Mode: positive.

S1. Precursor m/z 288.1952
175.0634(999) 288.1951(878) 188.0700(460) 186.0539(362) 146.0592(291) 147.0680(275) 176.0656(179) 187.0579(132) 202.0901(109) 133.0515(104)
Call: The ion is C18H26NO2+. Class: Quinolines and derivatives. (p = 1.00). Observed at 11.4 min.
Fragment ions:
146.0592 = C9H8NO+
188.0700 = C11H10NO2+
288.1951 = precursor

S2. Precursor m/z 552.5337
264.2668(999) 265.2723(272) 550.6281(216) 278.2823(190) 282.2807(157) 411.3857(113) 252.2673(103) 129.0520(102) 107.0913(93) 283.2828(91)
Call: Cer 18:1;O2/17:0, C35H69NO3, [M+H]+; ceramide by its class-specific fragments. Observed at 9.4 min.
Fragment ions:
252.2673 = C17H34N+
264.2668 = C18H34N+
278.2823 = C19H36N+
282.2807 = C18H36NO+
411.3857 = C26H51O3+

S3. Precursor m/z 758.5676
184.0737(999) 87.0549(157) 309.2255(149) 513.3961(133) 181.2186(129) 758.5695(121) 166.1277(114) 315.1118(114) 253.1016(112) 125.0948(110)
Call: Lipid: PC 34:2 (C42H80NO8P, [M+H]+). Observed at 12.3 min.
Fragment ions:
125.0948 = C8H13O+
184.0737 = C5H15NO4P+
253.1016 = C20H13+
758.5695 = precursor

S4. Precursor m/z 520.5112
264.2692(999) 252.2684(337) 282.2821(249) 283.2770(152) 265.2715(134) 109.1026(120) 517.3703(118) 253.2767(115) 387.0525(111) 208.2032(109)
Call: Fragments are those of a ceramide. Mass fits Cer 18:1;O2/16:0, C34H67NO3, as [M+H-H2O]+. Double-bond positions are not determined. Observed at 12.5 min.
Fragment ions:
109.1026 = C8H13+
252.2684 = C17H34N+
264.2692 = C18H34N+

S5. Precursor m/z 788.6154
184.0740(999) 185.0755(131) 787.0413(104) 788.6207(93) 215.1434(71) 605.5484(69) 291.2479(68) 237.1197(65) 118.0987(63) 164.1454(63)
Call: Fragments are those of a phosphatidylcholine. Mass fits PC 36:1, C44H86NO8P, as [M+H]+. Observed at 10.0 min.
Fragment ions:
184.0740 = C5H15NO4P+
215.1434 = C15H19O+
605.5484 = C39H73O4+
788.6207 = precursor

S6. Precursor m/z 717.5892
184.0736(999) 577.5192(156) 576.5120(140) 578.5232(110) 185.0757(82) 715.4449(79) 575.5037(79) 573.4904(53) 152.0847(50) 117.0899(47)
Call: Lipid: SM 35:1;O2 (C40H81N2O6P, [M+H]+). Sum composition; the individual chains are not resolved. Observed at 9.6 min.
Fragment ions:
117.0899 = C6H13O2+
184.0736 = C5H15NO4P+
576.5120 = C33H71NO4P+
578.5232 = C33H73NO4P+

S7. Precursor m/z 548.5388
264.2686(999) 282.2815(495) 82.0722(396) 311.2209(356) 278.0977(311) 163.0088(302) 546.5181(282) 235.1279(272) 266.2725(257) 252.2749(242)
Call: Lipid: Cer 18:1;O2/18:0 (C36H71NO3, [M+H-H2O]+). Observed at 11.1 min.
Fragment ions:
264.2686 = C18H34N+
282.2815 = C18H36NO+

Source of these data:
Organism listed for the study: Homo sapiens
MS platform: maXis
Preparation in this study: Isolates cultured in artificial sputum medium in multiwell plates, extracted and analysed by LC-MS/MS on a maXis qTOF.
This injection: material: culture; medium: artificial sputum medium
Project: CF Strains ASM Media
